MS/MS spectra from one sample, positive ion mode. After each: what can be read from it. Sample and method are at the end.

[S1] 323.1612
100.0785; 4
115.0556; 3
128.0687; 5
143.0734; 13 C10H9N+•
144.0813; 100 C10H10N+
145.0843; 8
156.0783; 8
185.1072; 8 C12H13N2+
276.1260; 6 C15H18NO4+
288.1286; 8
305.1518; 23 C16H21N2O4+
306.1575; 6
321.1507; 6
323.1608; 12 C16H23N2O5+ (precursor)
Interpretation: Likely formula C16H22N2O5 ([M+H]+, ion C16H23N2O5+). Elutes at 2.6 min.
Ranked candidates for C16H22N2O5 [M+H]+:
- 0.12 OCC1OC(O)C(NCCc2c[nH]c3ccccc23)C(O)C1O (in silico)
- 0.06 NCCc1cn(C2OC(CO)C(O)C(O)C2O)c2ccccc12
- 0.04 OCC1OC(NCCc2c[nH]c3ccccc23)C(O)C(O)C1O (in silico)
- 0.78 not listed

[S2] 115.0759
87.0278; 9
96.9997; 16
97.0657; 67 C6H9O+
98.0589; 10
105.0409; 14
110.9764; 5
115.0756; 100 C6H11O2+ (precursor)
Interpretation: Likely formula C6H10O2 ([M+H]+, ion C6H11O2+). Elutes at 2.5 min.
Ranked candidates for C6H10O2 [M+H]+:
- 0.25 Gamma-Caprolactone, CCC1CCC(=O)O1
- 0.75 not listed

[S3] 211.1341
93.0703; 12 C7H9+
95.0491; 87 C6H7O+
99.0436; 99 C5H7O2+
105.0330; 31 C7H5O+
109.0647; 35 C7H9O+
133.0996; 10
135.0798; 11
149.0600; 31 C9H9O2+
151.1130; 34 C10H15O+
153.0915; 100 C9H13O2+
169.1236; 67 C10H17O2+
170.1310; 11
193.0860; 12
193.1221; 13 C12H17O2+
Interpretation: Likely formula C12H18O3 ([M+H]+, ion C12H19O3+). Elutes at 2.8 min.

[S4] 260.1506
97.0650; 4
99.0806; 5 C6H11O+
100.0398; 41 C4H6NO2+
116.0705; 4
118.0499; 9 C4H8NO3+
146.0457; 100 C5H8NO4+
147.0485; 6
205.1226; 4
207.1405; 4
214.1454; 25 C11H20NO3+
223.1377; 5
241.1501; 4
243.1259; 3
260.1530; 9 C12H22NO5+ (precursor)
Interpretation: Likely formula C12H21NO5 ([M+H]+, ion C12H22NO5+). Elutes at 2.8 min.
Ranked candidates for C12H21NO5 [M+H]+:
- 0.20 CCCCCC(=O)CC(NC(C)C(=O)O)C(=O)O (in silico)
- 0.80 not listed

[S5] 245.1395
79.0543; 8 C6H7+
81.0703; 6 C6H9+
83.0860; 21 C6H11+
97.1016; 29 C7H13+
107.0859; 15 C8H11+
125.0970; 56 C8H13O+
143.1075; 5 C8H15O2+
171.1017; 31 C9H15O3+
172.1057; 6
189.1142; 41
190.1188; 4
198.1894; 8
227.1300; 26 C12H19O4+
245.1401; 100 C12H21O5+ (precursor)
Interpretation: The ion is C12H21O5+. Elutes at 2.9 min.

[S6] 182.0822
91.0545; 23 C7H7+
95.0485; 8 C6H7O+
113.9648; 7
119.0499; 27 C8H7O+
123.0448; 35 C7H7O2+
131.9754; 3
136.0766; 100 C8H10NO+
137.0798; 5
141.9601; 6
147.0458; 8
159.9692; 6
165.0552; 83 C9H9O3+
166.0587; 5
182.0810; 22 C9H12NO3+ (precursor)
Interpretation: The ion is C9H12NO3+. Likely class: Carboxylic acids and derivatives. May be an in-source fragment. Elutes at 0.6 min.

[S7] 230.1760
82.0647; 2
93.0705; 2
95.0859; 3
96.0820; 2
122.0974; 3
141.0916; 2
153.0913; 4 C9H13O2+
166.1602; 10 C11H20N+
169.0872; 4
184.1709; 100 C11H22NO+
185.1750; 11
230.1771; 20 C12H24NO3+ (precursor)
Interpretation: Likely formula C12H23NO3 ([M+H]+, ion C12H24NO3+). Elutes at 2.9 min.

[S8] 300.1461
97.0494; 3
103.0552; 8 C8H7+
121.0653; 38 C8H9O+
122.0716; 4
127.0921; 4
150.0902; 4
163.0755; 4 C10H11O2+
183.0606; 3
183.0763; 4
219.0339; 6
280.1556; 4
282.1342; 100 C14H20NO5+
283.1384; 16
300.1485; 11 C14H22NO6+ (precursor)
Interpretation: Likely formula C14H21NO6 ([M+H]+, ion C14H22NO6+). Elutes at 0.7 min.
Ranked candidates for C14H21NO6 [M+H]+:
- 0.06 Oc1ccc(CCNCC2(O)OCC(O)C(O)C2O)cc1 (in silico)
- 0.05 OCC1OC(O)(CNCCc2ccc(O)cc2)C(O)C1O (in silico)
- 0.89 not listed

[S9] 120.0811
76.9311; 1
84.9603; 2
91.0531; 2
92.0521; 1
93.0189; 1
93.0703; 11 C7H9+
102.0459; 2
103.0544; 19 C8H7+
104.0585; 1
110.9777; 1
118.0639; 1
120.0811; 100 C8H10N+ (precursor)
Interpretation: The ion is C8H10N+. Elutes at 1.0 min.

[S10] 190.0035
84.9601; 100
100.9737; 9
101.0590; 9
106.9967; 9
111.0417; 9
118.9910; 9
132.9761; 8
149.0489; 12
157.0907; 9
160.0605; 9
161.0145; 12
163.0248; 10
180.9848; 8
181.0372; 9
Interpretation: Unassigned. Elutes at 1.8 min.

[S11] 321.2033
84.0814; 47 C5H10N+
86.0960; 15 C5H12N+
140.1072; 46 C8H14NO+
142.1270; 11
159.1520; 26
164.1070; 11 C10H14NO+
171.1482; 10
237.1620; 100 C13H21N2O2+
238.1653; 12
267.1738; 29
285.1826; 15 C14H25N2O4+
286.1900; 11
303.1932; 73 C14H27N2O5+
321.2049; 49 C14H29N2O6+ (precursor)
Interpretation: Likely formula C14H28N2O6 ([M+H]+, ion C14H29N2O6+). Elutes at 0.7 min.
Ranked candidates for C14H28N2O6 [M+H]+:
- 0.16 CCC(=O)NCCCCCNCC(=O)C(O)C(O)C(O)CO (in silico)
- 0.05 CNC(CCCCNCC(=O)C(O)C(O)C(O)CO)C(C)=O
- 0.79 not listed

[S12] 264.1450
86.0957; 21 C5H12N+
87.0316; 8
128.1092; 8
131.0578; 18
132.1006; 24
182.1195; 13 C10H16NO2+
193.0039; 5
200.1296; 78 C10H18NO3+
201.1323; 12
218.1389; 22 C10H20NO4+
228.1250; 37 C11H18NO4+
229.1289; 6
246.1349; 100 C11H20NO5+
247.1388; 21
Interpretation: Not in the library, but it fragments like a known compound (CC(C)CC(NC(C=O)C(O)C(O)C(O)CO)C(=O)O) offset by -30.0106 = -CH2O. Ion C11H22NO6+, neutral C11H21NO6. The formula is firmer than the structure. Elutes at 0.5 min.

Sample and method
Sample origin: Homo sapiens
MS platform: maXis
Material: stool
Clinical group: born by C-section
Treatment: antibiotic use within <1 week
Extract: 90% EtOH
Dataset: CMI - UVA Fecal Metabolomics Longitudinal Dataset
Keywords: CMI, GNPS, Fecal, Metabolomics
Accession: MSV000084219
